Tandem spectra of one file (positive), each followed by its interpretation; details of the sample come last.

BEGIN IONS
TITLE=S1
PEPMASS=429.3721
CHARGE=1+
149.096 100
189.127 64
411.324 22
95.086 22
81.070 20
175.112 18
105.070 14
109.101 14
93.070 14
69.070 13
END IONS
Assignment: Ion formula C29H49O2+; adduct and structure open. Estimated probability 0.98. tR 3.1 min.
Candidates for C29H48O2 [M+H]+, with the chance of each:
Cc1c(C)c2c(c(C)c1O)CCC(C)(C=CCC(C)CCCC(C)CCCC(C)C)O2, p=0.08
25-Hydroxy-26,27-dimethylvitamin D3, C=C1CCC(O)CC1=CC=C1CCCC2(C)C1CCC2C(C)CCCC(O)(CC)CC, p=0.05
Cc1cc(C)c2c(c1C)OC(C)(CCCC(C)CCCC(C)CCCC(C)CO)C=C2 (in silico), p=0.04
none of these, p=0.83
Peak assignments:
69.070 C5H9+
81.070 C6H9+
93.070 C7H9+
95.086 C7H11+
105.070 C8H9+
109.101 C8H13+
149.096 C10H13O+
175.112 C12H15O+
189.127 C13H17O+

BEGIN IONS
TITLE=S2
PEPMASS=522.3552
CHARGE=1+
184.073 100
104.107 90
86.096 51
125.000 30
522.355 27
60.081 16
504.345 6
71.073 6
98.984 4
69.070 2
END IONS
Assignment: lysophosphatidylcholine; LPC 18:1; C26H52NO7P; [M+H]+. tR 3.1 min.
Peak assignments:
60.081 C3H10N+
86.096 C5H12N+
98.984 H4O4P+
104.107 C5H14NO+
125.000 C2H6O4P+
184.073 C5H15NO4P+
504.345 C26H51NO6P+ (H2O lost)
522.355 precursor

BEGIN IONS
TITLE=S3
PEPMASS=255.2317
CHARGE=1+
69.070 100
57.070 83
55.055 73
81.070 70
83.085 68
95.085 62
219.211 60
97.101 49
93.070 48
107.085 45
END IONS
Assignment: Ion formula C16H31O2+; adduct and structure open. Estimated probability 1.00. tR 3.1 min.
Peak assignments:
55.055 C4H7+
57.070 C4H9+ (C12H22O2 lost)
69.070 C5H9+ (C11H22O2 lost)
81.070 C6H9+ (C10H22O2 lost)
83.085 C6H11+ (C10H20O2 lost)
93.070 C7H9+ (C9H22O2 lost)
95.085 C7H11+ (C9H20O2 lost)
97.101 C7H13+ (C9H18O2 lost)
107.085 C8H11+ (C8H20O2 lost)
219.211 C16H27+ (2 H2O lost)

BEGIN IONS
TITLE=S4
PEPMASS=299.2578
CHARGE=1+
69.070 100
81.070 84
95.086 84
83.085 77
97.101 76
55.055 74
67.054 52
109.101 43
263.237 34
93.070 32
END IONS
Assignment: Ion formula C18H35O3+; adduct and structure open. Estimated probability 1.00. tR 3.1 min.
Peak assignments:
55.055 C4H7+
67.054 C5H7+
69.070 C5H9+
81.070 C6H9+
83.085 C6H11+
93.070 C7H9+
95.086 C7H11+
97.101 C7H13+
109.101 C8H13+ (C10H22O3 lost)
263.237 C18H31O+ (2 H2O lost)

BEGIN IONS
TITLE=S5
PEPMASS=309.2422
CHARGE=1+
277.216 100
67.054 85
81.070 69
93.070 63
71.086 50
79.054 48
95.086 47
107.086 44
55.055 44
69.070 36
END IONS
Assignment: Ion formula C19H33O3+; adduct and structure open. Estimated probability 1.00. tR 3.1 min.
Peak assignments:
55.055 C4H7+
67.054 C5H7+
69.070 C5H9+
71.086 C5H11+
79.054 C6H7+
81.070 C6H9+
93.070 C7H9+
95.086 C7H11+
107.086 C8H11+
277.216 C18H29O2+ (CH4O lost)

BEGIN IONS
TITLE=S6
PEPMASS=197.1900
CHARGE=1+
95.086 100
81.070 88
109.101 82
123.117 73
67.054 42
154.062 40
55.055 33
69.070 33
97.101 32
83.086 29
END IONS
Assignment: Likely formula C13H24O ([M+H]+, ion C13H25O+). Estimated probability 0.94. tR 3.1 min.
Candidates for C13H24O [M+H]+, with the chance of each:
4-(2,6,6-Trimethyl-1-cyclohexenyl)-2-butanol, CC1=C(CCC(C)O)C(C)(C)CCC1, p=0.09
2,6-dimethyl-2-(4-methylpent-4-enyl)oxane, C=C(C)CCCC1(C)CCCC(C)O1, p=0.06
none of these, p=0.85
Peak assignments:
55.055 C4H7+ (C9H18O lost)
67.054 C5H7+ (C8H18O lost)
69.070 C5H9+ (C8H16O lost)
81.070 C6H9+ (C7H16O lost)
83.086 C6H11+ (C7H14O lost)
95.086 C7H11+ (C6H14O lost)
97.101 C7H13+ (C6H12O lost)
109.101 C8H13+ (C5H12O lost)
123.117 C9H15+ (C4H10O lost)

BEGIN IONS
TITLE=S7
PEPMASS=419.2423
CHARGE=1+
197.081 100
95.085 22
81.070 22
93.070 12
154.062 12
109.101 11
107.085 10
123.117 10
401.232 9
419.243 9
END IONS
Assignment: Ion formula C24H35O6+; adduct and structure open. Likely class: Prenol lipids. Estimated probability 0.99. tR 3.1 min.
Peak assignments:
81.070 C6H9+
93.070 C7H9+
95.085 C7H11+
107.085 C8H11+
109.101 C8H13+
123.117 C9H15+
154.062 C8H10O3+•
197.081 C10H13O4+
401.232 C24H33O5+ (H2O lost)
419.243 precursor

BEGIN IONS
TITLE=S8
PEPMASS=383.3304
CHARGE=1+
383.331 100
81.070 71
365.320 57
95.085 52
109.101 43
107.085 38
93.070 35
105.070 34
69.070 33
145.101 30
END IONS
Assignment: Ion formula C27H43O+; adduct and structure open. Estimated probability 1.00. tR 3.1 min.
Peak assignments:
69.070 C5H9+
81.070 C6H9+
93.070 C7H9+
95.085 C7H11+
105.070 C8H9+
107.085 C8H11+
109.101 C8H13+
145.101 C11H13+
365.320 C27H41+ (H2O lost)
383.331 precursor

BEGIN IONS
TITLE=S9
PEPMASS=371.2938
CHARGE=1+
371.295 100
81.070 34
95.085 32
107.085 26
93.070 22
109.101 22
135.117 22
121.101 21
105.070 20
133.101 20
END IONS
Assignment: Ion formula C25H39O2+; adduct and structure open. Likely class: Steroids and steroid derivatives. Estimated probability 1.00. tR 3.1 min.
Peak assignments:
81.070 C6H9+
93.070 C7H9+
95.085 C7H11+
105.070 C8H9+
107.085 C8H11+
109.101 C8H13+
121.101 C9H13+
133.101 C10H13+
135.117 C10H15+
371.295 precursor

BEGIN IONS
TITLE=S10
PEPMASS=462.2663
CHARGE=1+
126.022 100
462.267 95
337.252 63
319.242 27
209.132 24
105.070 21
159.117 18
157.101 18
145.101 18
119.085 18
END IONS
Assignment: Level 3: related to the [M+H-2H2O]+ ion of Taurocholic acid, CC(CCC(=O)NCCS(=O)(=O)O)C1CCC2C3C(O)CC4CC(O)CCC4(C)C3CC(O)C12C, with -H2O (-18.0106 Da). 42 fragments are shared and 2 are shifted. That gives C26H40NO4S+. tR 3.1 min.
Peak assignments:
105.070 C8H9+
119.085 C9H11+
126.022 C2H8NO3S+
145.101 C11H13+
157.101 C12H13+
159.117 C12H15+
209.132 C16H17+
319.242 C24H31+ (C2H9NO4S lost)
337.252 C24H33O+ (C2H7NO3S lost)
462.267 precursor

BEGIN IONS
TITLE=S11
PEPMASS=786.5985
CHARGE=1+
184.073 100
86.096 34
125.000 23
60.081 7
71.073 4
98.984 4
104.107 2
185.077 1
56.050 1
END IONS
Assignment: Lipid: PC 36:2 (C44H84NO8P, [M+H]+). Sum composition; the individual chains are not resolved. tR 3.1 min.
Peak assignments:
60.081 C3H10N+
86.096 C5H12N+
98.984 H4O4P+
125.000 C2H6O4P+
184.073 C5H15NO4P+

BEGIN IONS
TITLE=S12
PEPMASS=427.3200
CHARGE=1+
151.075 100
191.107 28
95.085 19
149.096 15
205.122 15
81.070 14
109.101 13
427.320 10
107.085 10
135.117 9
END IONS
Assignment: Ion formula C28H43O3+; adduct and structure open. Estimated probability 1.00. tR 3.1 min.
Candidates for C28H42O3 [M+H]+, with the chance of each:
13'-Hydroxy-gamma-tocotrienol, CC(=CCCC(C)=CCCC(C)=CCCC1(C)CCc2cc(O)c(C)c(C)c2O1)CO, p=0.17
none of these, p=0.83
Peak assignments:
81.070 C6H9+
95.085 C7H11+
107.085 C8H11+
109.101 C8H13+
135.117 C10H15+
149.096 C10H13O+
151.075 C9H11O2+
191.107 C12H15O2+
205.122 C13H17O2+
427.320 precursor

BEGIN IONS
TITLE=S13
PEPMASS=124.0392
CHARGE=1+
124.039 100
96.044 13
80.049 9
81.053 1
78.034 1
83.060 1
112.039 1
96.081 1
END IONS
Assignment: Ion formula C6H6NO2+; adduct and structure open. Estimated probability 1.00. tR 3.2 min.
Peak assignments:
78.034 C5H4N+ (CH2O2 lost)
80.049 C5H6N+ (CO2 lost)
96.044 C5H6NO+ (CO lost)
124.039 precursor

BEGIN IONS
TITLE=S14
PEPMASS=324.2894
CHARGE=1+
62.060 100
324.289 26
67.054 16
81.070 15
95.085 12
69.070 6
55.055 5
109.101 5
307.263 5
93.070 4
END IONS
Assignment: Lipid NAE 18:2 (C20H37NO2, [M+H]+); chains and positions are not fixed. Estimated probability 0.99. tR 3.2 min.
Peak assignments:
55.055 C4H7+
62.060 C2H8NO+
67.054 C5H7+
69.070 C5H9+
81.070 C6H9+
95.085 C7H11+
109.101 C8H13+
307.263 C20H35O2+ (NH3 lost)
324.289 precursor

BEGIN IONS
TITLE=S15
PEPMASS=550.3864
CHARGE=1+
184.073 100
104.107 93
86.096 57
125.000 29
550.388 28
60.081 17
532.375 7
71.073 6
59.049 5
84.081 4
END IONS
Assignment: lysophosphatidylcholine; LPC 20:1; C28H56NO7P; [M+H]+. tR 3.2 min.
Peak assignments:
59.049 C3H7O+
60.081 C3H10N+
84.081 C5H10N+
86.096 C5H12N+
104.107 C5H14NO+
125.000 C2H6O4P+
184.073 C5H15NO4P+
532.375 C28H55NO6P+ (H2O lost)
550.388 precursor

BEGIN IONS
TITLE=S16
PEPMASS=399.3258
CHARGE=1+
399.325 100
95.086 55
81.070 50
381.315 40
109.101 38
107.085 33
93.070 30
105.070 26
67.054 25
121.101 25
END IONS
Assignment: Precursor ion composition C27H43O2+; no structure assigned. tR 3.2 min.
Peak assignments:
67.054 C5H7+
81.070 C6H9+
93.070 C7H9+
95.086 C7H11+
105.070 C8H9+
107.085 C8H11+
109.101 C8H13+
121.101 C9H13+
381.315 C27H41O+ (H2O lost)
399.325 precursor

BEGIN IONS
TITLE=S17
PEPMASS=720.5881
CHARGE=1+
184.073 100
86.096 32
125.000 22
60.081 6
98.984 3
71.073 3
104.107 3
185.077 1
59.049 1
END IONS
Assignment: ether phosphatidylcholine; PC O-32:0; C40H82NO7P; [M+H]+. tR 3.2 min.
Peak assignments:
60.081 C3H10N+
86.096 C5H12N+
125.000 C2H6O4P+
184.073 C5H15NO4P+

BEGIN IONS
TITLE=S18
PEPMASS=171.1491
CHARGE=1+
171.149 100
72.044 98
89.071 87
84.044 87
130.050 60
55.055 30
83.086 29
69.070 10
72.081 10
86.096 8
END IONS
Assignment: Likely formula C9H18N2O ([M+H]+, ion C9H19N2O+). Estimated probability 0.90. tR 3.2 min.
Candidates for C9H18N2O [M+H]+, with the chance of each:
3-Cyclohexyl-1,1-dimethylurea, CN(C)C(=O)NC1CCCCC1, p=0.14
none of these, p=0.86
Peak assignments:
55.055 C4H7+ (C5H12N2O lost)
69.070 C5H9+ (C4H10N2O lost)
72.044 C3H6NO+ (C6H13N lost)
72.081 C4H10N+ (C5H9NO lost)
83.086 C6H11+ (C3H8N2O lost)
84.044 C4H6NO+ (C5H13N lost)
86.096 C5H12N+ (C4H7NO lost)
89.071 C3H9N2O+ (C6H10 lost)
171.149 precursor

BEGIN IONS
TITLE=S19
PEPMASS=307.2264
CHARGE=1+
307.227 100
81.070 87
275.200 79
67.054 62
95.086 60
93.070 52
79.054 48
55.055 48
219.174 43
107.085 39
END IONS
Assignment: Ion formula C19H31O3+; adduct and structure open. Estimated probability 1.00. tR 3.2 min.
Peak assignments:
55.055 C4H7+
67.054 C5H7+
79.054 C6H7+
81.070 C6H9+
93.070 C7H9+
95.086 C7H11+
107.085 C8H11+
219.174 C15H23O+ (C4H8O2 lost)
275.200 C18H27O2+ (CH4O lost)
307.227 precursor

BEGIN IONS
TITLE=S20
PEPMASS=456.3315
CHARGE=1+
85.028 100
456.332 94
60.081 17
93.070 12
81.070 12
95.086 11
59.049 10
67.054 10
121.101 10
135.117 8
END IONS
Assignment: CAR 18:2;O2, C25H45NO6, [M+H]+; acylcarnitine by its class-specific fragments. Only the carbons, unsaturation and extra oxygens of the chain are known. tR 3.2 min.
Peak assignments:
59.049 C3H7O+
60.081 C3H10N+
67.054 C5H7+
81.070 C6H9+
85.028 C4H5O2+
93.070 C7H9+
95.086 C7H11+
121.101 C9H13+
135.117 C10H15+
456.332 precursor

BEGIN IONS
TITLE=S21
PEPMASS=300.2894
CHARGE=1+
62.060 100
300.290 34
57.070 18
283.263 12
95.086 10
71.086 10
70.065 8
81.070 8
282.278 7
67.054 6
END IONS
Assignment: C18H37NO2, seen as [M+H]+. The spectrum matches Palmitoylethanolamide, CCCCCCCCCCCCCCCC(=O)NCCO (MSI level 2). In shorthand, NAE 16:0. The spectrum does not place double bonds or branches. tR 3.2 min.
Peak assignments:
57.070 C4H9+
62.060 C2H8NO+
67.054 C5H7+
71.086 C5H11+
81.070 C6H9+
95.086 C7H11+
282.278 C18H36NO+ (H2O lost)
283.263 C18H35O2+ (NH3 lost)
300.290 precursor

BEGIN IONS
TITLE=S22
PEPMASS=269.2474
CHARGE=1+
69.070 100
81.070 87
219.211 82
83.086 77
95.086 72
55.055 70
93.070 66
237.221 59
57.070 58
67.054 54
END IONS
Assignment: Ion formula C17H33O2+; adduct and structure open. Estimated probability 1.00. tR 3.2 min.
Candidates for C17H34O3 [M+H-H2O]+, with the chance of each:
methyl 7-hydroxyhexadecanoate, CCCCCCCCCC(O)CCCCCC(=O)OC, p=0.07
methyl 10-hydroxyhexadecanoate, CCCCCCC(O)CCCCCCCCC(=O)OC, p=0.07
methyl 8-hydroxyhexadecanoate, CCCCCCCCC(O)CCCCCCC(=O)OC, p=0.06
methyl 6-hydroxyhexadecanoate, CCCCCCCCCCC(O)CCCCC(=O)OC, p=0.05
methyl 9-hydroxyhexadecanoate, CCCCCCCC(O)CCCCCCCC(=O)OC, p=0.03
none of these, p=0.72
Peak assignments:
55.055 C4H7+
57.070 C4H9+
67.054 C5H7+
69.070 C5H9+
81.070 C6H9+ (C11H24O2 lost)
83.086 C6H11+ (C11H22O2 lost)
93.070 C7H9+ (C10H24O2 lost)
95.086 C7H11+ (C10H22O2 lost)
219.211 C16H27+ (CH6O2 lost)
237.221 C16H29O+ (CH4O lost)

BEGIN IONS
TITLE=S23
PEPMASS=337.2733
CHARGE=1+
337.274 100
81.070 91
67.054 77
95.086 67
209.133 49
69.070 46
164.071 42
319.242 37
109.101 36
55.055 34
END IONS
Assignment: Ion formula C21H37O3+; adduct and structure open. Estimated probability 0.92. tR 3.2 min.
Peak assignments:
55.055 C4H7+
67.054 C5H7+
69.070 C5H9+
81.070 C6H9+
95.086 C7H11+
109.101 C8H13+
337.274 precursor

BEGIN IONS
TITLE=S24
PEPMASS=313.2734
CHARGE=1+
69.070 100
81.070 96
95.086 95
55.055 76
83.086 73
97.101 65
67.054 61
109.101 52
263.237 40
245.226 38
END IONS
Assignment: Ion formula C19H37O3+; adduct and structure open. Estimated probability 1.00. tR 3.2 min.
Peak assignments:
55.055 C4H7+
67.054 C5H7+
69.070 C5H9+
81.070 C6H9+
83.086 C6H11+
95.086 C7H11+
97.101 C7H13+
109.101 C8H13+
245.226 C18H29+ (CH8O3 lost)
263.237 C18H31O+ (CH6O2 lost)

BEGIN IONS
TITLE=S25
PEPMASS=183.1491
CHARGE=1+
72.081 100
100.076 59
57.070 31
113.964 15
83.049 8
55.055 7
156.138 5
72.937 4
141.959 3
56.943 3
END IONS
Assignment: Ion formula C10H19N2O+; adduct and structure open. Estimated probability 1.00. tR 3.2 min.
Peak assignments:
55.055 C4H7+ (C6H12N2O lost)
57.070 C4H9+ (C6H10N2O lost)
72.081 C4H10N+ (C6H9NO lost)
83.049 C5H7O+ (C5H12N2 lost)
100.076 C5H10NO+ (C5H9N lost)
156.138 C9H18NO+ (HCN lost)

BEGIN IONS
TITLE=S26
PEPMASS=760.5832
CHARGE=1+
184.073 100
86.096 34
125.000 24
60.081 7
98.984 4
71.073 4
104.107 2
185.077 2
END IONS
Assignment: PC 34:1, C42H82NO8P, [M+H]+; phosphatidylcholine by its class-specific fragments. Sum composition; the individual chains are not resolved. tR 3.3 min.
Peak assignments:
60.081 C3H10N+
86.096 C5H12N+
98.984 H4O4P+
125.000 C2H6O4P+
184.073 C5H15NO4P+

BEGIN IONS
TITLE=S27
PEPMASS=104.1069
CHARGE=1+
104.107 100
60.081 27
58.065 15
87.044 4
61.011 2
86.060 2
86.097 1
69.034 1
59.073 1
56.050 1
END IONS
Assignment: Ion formula C5H14NO+; adduct and structure open. Possibly formed in the source. Estimated probability 1.00. tR 3.3 min.
Peak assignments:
58.065 C3H8N+ (C2H6O lost)
60.081 C3H10N+ (C2H4O lost)
104.107 precursor

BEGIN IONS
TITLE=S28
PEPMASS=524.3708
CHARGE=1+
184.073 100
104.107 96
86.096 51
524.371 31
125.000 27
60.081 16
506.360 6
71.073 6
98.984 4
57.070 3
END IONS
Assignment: Fragments are those of a lysophosphatidylcholine. Mass fits LPC 18:0, C26H54NO7P, as [M+H]+. The spectrum gives chain length, not branching or attachment site. tR 3.3 min.
Peak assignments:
60.081 C3H10N+
86.096 C5H12N+
104.107 C5H14NO+
125.000 C2H6O4P+
184.073 C5H15NO4P+
506.360 C26H53NO6P+ (H2O lost)
524.371 precursor

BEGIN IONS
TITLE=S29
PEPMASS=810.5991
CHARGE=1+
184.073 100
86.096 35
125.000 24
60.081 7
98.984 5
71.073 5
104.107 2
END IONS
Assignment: phosphatidylcholine; PC 38:4; C46H84NO8P; [M+H]+. tR 3.3 min.
Peak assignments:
60.081 C3H10N+
86.096 C5H12N+
98.984 H4O4P+
125.000 C2H6O4P+
184.073 C5H15NO4P+

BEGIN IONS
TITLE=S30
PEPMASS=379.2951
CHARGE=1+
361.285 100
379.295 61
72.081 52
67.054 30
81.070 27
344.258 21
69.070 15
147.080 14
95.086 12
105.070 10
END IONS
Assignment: Likely formula C22H38N2O3 ([M+H]+, ion C22H39N2O3+). Estimated probability 0.73. tR 3.4 min.
Peak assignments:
67.054 C5H7+
69.070 C5H9+
72.081 C4H10N+
81.070 C6H9+
95.086 C7H11+
105.070 C8H9+
147.080 C10H11O+
344.258 C22H34NO2+ (H2O + NH3 lost)
361.285 C22H37N2O2+ (H2O lost)
379.295 precursor

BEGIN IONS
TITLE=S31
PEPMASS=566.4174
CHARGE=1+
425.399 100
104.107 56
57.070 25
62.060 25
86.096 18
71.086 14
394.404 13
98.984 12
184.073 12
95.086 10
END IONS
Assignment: Ion formula C29H61NO7P+; adduct and structure open. Estimated probability 0.99. tR 3.4 min.
Peak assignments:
57.070 C4H9+
62.060 C2H8NO+
71.086 C5H11+
86.096 C5H12N+
95.086 C7H11+
98.984 H4O4P+
104.107 C5H14NO+
184.073 C5H15NO4P+
394.404 C26H52NO+ (C3H9O6P lost)
425.399 C27H53O3+ (C2H8NO4P lost)

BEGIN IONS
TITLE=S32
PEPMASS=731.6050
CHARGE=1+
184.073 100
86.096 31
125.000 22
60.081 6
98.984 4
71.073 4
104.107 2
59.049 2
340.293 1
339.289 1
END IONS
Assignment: Fragments are those of a sphingomyelin. Mass fits SM 36:1;O2, C41H83N2O6P, as [M+H]+. tR 3.5 min.
Peak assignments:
60.081 C3H10N+
86.096 C5H12N+
125.000 C2H6O4P+
184.073 C5H15NO4P+

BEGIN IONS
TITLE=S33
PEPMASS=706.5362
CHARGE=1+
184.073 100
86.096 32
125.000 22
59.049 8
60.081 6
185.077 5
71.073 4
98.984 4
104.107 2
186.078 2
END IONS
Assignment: phosphatidylcholine; PC 30:0; C38H76NO8P; [M+H]+. Sum composition; the individual chains are not resolved. tR 3.5 min.
Peak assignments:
59.049 C3H7O+
60.081 C3H10N+
86.096 C5H12N+
125.000 C2H6O4P+
184.073 C5H15NO4P+

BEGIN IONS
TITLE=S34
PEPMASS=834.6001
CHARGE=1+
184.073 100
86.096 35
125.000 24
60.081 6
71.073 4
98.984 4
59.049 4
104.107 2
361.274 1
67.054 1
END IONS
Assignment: PC 40:6, C48H84NO8P, [M+H]+; phosphatidylcholine by its class-specific fragments. Sum composition; the individual chains are not resolved. tR 3.5 min.
Peak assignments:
60.081 C3H10N+
86.096 C5H12N+
98.984 H4O4P+
125.000 C2H6O4P+
184.073 C5H15NO4P+

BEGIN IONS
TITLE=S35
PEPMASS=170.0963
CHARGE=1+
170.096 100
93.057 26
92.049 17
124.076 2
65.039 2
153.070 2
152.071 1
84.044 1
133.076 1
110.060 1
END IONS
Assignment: Ion formula C12H12N+; adduct and structure open. Likely class: Benzene and substituted derivatives. Estimated probability 1.00. tR 3.5 min.
Peak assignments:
65.039 C5H5+ (C7H7N lost)
92.049 C6H6N+ (C6H6 lost)
93.057 C6H7N+•
153.070 C12H9+ (NH3 lost)
170.096 precursor

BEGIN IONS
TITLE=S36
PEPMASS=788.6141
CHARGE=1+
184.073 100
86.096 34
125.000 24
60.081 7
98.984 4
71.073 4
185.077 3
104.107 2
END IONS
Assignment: phosphatidylcholine; PC 36:1; C44H86NO8P; [M+H]+. tR 3.5 min.
Peak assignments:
60.081 C3H10N+
86.096 C5H12N+
98.984 H4O4P+
125.000 C2H6O4P+
184.073 C5H15NO4P+

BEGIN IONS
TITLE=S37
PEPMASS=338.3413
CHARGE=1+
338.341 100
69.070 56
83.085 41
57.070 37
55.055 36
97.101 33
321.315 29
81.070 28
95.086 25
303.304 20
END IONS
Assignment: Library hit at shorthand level: FA 22:1 amide | C22H43NO | [M+H]+. tR 3.5 min.
Peak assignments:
55.055 C4H7+
57.070 C4H9+
69.070 C5H9+
81.070 C6H9+
83.085 C6H11+
95.086 C7H11+
97.101 C7H13+
303.304 C22H39+ (H2O + NH3 lost)
321.315 C22H41O+ (NH3 lost)
338.341 precursor

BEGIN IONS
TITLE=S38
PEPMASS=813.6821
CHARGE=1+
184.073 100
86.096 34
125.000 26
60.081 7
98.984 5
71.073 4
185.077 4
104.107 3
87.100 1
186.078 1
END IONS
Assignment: Lipid: SM 42:2;O2 (C47H93N2O6P, [M+H]+). tR 3.5 min.
Peak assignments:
60.081 C3H10N+
86.096 C5H12N+
98.984 H4O4P+
125.000 C2H6O4P+
184.073 C5H15NO4P+

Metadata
Organism: Mus musculus
MS platform: Q Exactive
Preparation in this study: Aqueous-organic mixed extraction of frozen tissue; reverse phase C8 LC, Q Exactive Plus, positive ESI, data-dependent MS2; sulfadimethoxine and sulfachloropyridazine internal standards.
Time: 89 days post infection
Method: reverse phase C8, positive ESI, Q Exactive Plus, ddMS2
Material: colon contents
Treatment: uninfected control
Project: Mice GIMap Large-Intestine Positive
